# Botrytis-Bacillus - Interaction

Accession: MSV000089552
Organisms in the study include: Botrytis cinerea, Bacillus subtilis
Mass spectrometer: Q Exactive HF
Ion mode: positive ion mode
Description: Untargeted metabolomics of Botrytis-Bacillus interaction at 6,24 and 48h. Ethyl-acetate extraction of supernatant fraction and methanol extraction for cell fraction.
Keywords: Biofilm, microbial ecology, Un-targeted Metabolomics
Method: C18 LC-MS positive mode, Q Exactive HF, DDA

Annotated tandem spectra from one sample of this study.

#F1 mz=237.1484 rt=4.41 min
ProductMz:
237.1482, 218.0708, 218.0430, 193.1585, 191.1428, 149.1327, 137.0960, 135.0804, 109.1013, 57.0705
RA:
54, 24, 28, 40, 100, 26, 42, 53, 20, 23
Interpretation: Ion formula C14H21O3+; adduct and structure open. Confidence 1.00.
Peaks:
57.0705 C4H9+
109.1013 C8H13+
135.0804 C9H11O+
137.0960 C9H13O+
149.1327 C11H17+
191.1428 C13H19O+
193.1585 C13H21O+
237.1482 C14H21O3+ precursor

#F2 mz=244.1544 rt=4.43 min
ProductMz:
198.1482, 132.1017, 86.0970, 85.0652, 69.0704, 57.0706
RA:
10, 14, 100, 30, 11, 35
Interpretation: Ion formula C12H22NO4+; adduct and structure open. Class: Carboxylic acids and derivatives. Confidence 1.00.
Peaks:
57.0706 C4H9+
69.0704 C5H9+
85.0652 C5H9O+
86.0970 C5H12N+
132.1017 C6H14NO2+

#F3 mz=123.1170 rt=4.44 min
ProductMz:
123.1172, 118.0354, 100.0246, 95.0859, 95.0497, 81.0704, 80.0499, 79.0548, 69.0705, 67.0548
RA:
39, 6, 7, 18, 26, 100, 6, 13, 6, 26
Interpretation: Ion formula C9H15+; adduct and structure open. Confidence 1.00.
Peaks:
67.0548 C5H7+
69.0705 C5H9+
79.0548 C6H7+
81.0704 C6H9+
95.0859 C7H11+
123.1172 C9H15+ precursor

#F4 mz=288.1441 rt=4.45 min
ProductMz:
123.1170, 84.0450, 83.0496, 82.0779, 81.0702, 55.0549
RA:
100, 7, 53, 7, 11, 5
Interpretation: Best ion formula, uncertain: C13H22NO6+. Confidence 0.51.
Peaks:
55.0549 C4H7+
81.0702 C6H9+
83.0496 C5H7O+
84.0450 C4H6NO+
123.1170 C9H15+

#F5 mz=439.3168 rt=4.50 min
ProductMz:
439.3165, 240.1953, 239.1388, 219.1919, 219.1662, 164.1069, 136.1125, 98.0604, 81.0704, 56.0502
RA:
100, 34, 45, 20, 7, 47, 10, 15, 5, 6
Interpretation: Ion formula C24H43N2O5+; adduct and structure open. Confidence 0.99.
Peaks:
56.0502 C3H6N+
81.0704 C6H9+
98.0604 C5H8NO+
136.1125 C9H14N+
164.1069 C10H14NO+
239.1388 C12H19N2O3+
439.3165 C24H43N2O5+ precursor

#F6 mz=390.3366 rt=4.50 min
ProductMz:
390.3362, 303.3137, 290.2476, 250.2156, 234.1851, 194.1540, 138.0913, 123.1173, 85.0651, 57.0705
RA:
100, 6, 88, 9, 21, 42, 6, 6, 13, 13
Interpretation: Likely formula C25H43NO2 ([M+H]+, ion C25H44NO2+). Confidence 0.94.
Peaks:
57.0705 C4H9+
85.0651 C5H9O+
123.1173 C9H15+
138.0913 C8H12NO+
194.1540 C12H20NO+
234.1851 C15H24NO+
290.2476 C19H32NO+
390.3362 C25H44NO2+ precursor

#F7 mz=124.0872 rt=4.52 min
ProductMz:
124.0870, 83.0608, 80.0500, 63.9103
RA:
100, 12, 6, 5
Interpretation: Ion formula C6H10N3+; adduct and structure open. Confidence 0.97.
Peaks:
80.0500 C5H6N+
83.0608 C4H7N2+
124.0870 C6H10N3+ precursor

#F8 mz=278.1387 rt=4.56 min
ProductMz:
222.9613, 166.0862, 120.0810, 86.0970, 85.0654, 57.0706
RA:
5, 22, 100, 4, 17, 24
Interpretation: Likely formula C15H19NO4 ([M+H]+, ion C15H20NO4+). Class: Carboxylic acids and derivatives. Confidence 0.99.
Peaks:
57.0706 C4H9+
85.0654 C5H9O+
86.0970 C5H12N+
120.0810 C8H10N+
166.0862 C9H12NO2+
Ranked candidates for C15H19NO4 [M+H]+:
CC(C)CC(=O)C(=O)NC(Cc1ccccc1)C(=O)O (in silico), p=0.15
CCC(C)C(=O)C(=O)NC(Cc1ccccc1)C(=O)O (in silico), p=0.03
other, p=0.82

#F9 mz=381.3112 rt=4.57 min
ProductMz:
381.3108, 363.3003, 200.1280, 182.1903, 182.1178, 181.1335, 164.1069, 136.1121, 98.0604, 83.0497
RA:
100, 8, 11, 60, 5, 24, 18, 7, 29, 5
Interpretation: Likely formula C22H40N2O3 ([M+H]+, ion C22H41N2O3+). Confidence 0.87.
Peaks:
83.0497 C5H7O+
98.0604 C5H8NO+
136.1121 C9H14N+
164.1069 C10H14NO+
181.1335 C10H17N2O+
182.1178 C10H16NO2+
182.1903 C12H24N+
200.1280 C10H18NO3+
363.3003 C22H39N2O2+
381.3108 C22H41N2O3+ precursor
Ranked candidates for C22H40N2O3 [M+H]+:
CC1(C)CC2(CC(C)(C)N1O)OC1(CCCCCCCCCCC1)NC2=O, p=0.29
CC1(C)CC2(CC(C)(CO)N1)OC1(CCCCCCCCCCC1)NC2=O (in silico), p=0.04
other, p=0.67

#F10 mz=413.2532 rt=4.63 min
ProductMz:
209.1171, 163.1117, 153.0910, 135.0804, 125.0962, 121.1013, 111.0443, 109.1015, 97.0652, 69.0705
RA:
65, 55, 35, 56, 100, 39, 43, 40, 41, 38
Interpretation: Likely formula C22H36O7 ([M+H]+, ion C22H37O7+). Confidence 0.84.
Peaks:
69.0705 C5H9+
97.0652 C6H9O+
109.1015 C8H13+
111.0443 C6H7O2+
121.1013 C9H13+
125.0962 C8H13O+
135.0804 C9H11O+
153.0910 C9H13O2+
163.1117 C11H15O+
209.1171 C12H17O3+

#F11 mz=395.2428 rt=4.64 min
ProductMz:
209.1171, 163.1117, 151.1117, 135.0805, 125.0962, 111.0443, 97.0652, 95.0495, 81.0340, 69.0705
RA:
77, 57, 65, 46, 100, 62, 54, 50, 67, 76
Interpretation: Ion formula C22H35O6+; adduct and structure open. Confidence 0.99.
Peaks:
69.0705 C5H9+
81.0340 C5H5O+
95.0495 C6H7O+
97.0652 C6H9O+
111.0443 C6H7O2+
125.0962 C8H13O+
135.0805 C9H11O+
151.1117 C10H15O+
163.1117 C11H15O+
209.1171 C12H17O3+

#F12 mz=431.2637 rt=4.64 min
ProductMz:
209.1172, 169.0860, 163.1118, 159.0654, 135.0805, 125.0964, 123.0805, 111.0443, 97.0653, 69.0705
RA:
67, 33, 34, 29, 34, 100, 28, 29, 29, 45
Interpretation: Likely formula C22H38O8 ([M+H]+, ion C22H39O8+). Confidence 0.98.
Peaks:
69.0705 C5H9+
97.0653 C6H9O+
111.0443 C6H7O2+
123.0805 C8H11O+
125.0964 C8H13O+
135.0805 C9H11O+
159.0654 C7H11O4+
163.1118 C11H15O+
169.0860 C9H13O3+
209.1172 C12H17O3+

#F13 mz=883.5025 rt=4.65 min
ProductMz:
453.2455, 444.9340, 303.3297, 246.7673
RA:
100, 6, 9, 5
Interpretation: Likely formula C22H38O8 ([2M+Na]+, ion C44H76NaO16+). Another ion of the same compound would help confirm this. Confidence 0.91.
Peaks:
453.2455 C22H38NaO8+

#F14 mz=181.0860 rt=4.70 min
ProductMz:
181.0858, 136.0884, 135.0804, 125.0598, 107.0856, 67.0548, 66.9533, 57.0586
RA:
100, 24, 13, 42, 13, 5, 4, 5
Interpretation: Ion formula C10H13O3+; adduct and structure open. Confidence 1.00.
Peaks:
67.0548 C5H7+
107.0856 C8H11+
125.0598 C7H9O2+
135.0804 C9H11O+
136.0884 C9H12O+•
181.0858 C10H13O3+ precursor

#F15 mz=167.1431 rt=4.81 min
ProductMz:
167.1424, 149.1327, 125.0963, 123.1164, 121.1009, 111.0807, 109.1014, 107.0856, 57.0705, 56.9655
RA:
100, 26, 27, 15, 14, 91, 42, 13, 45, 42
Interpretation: Ion formula C11H19O+; adduct and structure open. Confidence 1.00.
Peaks:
57.0705 C4H9+
107.0856 C8H11+
109.1014 C8H13+
111.0807 C7H11O+
121.1009 C9H13+
123.1164 C9H15+
125.0963 C8H13O+
149.1327 C11H17+
167.1424 C11H19O+ precursor

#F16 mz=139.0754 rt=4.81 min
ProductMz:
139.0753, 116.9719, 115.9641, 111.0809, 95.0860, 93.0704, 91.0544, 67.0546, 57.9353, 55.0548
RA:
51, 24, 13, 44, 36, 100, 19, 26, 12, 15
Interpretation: Ion formula C8H11O2+; adduct and structure open. Confidence 0.99.
Peaks:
55.0548 C4H7+
67.0546 C5H7+
91.0544 C7H7+
93.0704 C7H9+
95.0860 C7H11+
111.0809 C7H11O+
139.0753 C8H11O2+ precursor

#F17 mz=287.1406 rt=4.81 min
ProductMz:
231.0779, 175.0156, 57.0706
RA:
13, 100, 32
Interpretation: Likely formula C14H23O4P ([M+H]+, ion C14H24O4P+). Confidence 0.99.
Peaks:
57.0706 C4H9+
175.0156 C6H8O4P+
231.0779 C10H16O4P+
Ranked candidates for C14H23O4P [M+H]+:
(2,4-ditert-butylphenyl) dihydrogen phosphate, CC(C)(C)c1ccc(OP(=O)(O)O)c(C(C)(C)C)c1, p=0.30
(3,5-ditert-butylphenyl) dihydrogen phosphate, CC(C)(C)c1cc(OP(=O)(O)O)cc(C(C)(C)C)c1, p=0.20
other, p=0.50

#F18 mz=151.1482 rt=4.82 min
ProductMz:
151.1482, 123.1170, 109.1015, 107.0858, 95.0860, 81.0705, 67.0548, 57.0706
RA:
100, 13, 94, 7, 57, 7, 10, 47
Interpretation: Ion formula C11H19+; adduct and structure open. Confidence 1.00.
Peaks:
57.0706 C4H9+
67.0548 C5H7+
81.0705 C6H9+
95.0860 C7H11+
107.0858 C8H11+
109.1015 C8H13+
123.1170 C9H15+
151.1482 C11H19+ precursor

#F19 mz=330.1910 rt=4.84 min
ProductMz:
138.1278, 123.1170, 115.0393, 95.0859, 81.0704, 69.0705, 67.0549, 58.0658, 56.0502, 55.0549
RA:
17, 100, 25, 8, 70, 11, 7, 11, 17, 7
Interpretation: Likely formula C16H27NO6 ([M+H]+, ion C16H28NO6+). Confidence 0.97.
Peaks:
55.0549 C4H7+
56.0502 C3H6N+
58.0658 C3H8N+
67.0549 C5H7+
69.0705 C5H9+
81.0704 C6H9+
95.0859 C7H11+
115.0393 C5H7O3+
123.1170 C9H15+
138.1278 C9H16N+

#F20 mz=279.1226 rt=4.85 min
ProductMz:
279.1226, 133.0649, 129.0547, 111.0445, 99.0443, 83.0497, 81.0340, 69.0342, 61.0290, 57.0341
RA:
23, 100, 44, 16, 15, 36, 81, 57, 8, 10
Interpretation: Ion formula C15H19O5+; adduct and structure open. Confidence 1.00.
Peaks:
57.0341 C3H5O+
61.0290 C2H5O2+
69.0342 C4H5O+
81.0340 C5H5O+
83.0497 C5H7O+
99.0443 C5H7O2+
111.0445 C6H7O2+
129.0547 C6H9O3+
133.0649 C9H9O+
279.1226 C15H19O5+ precursor
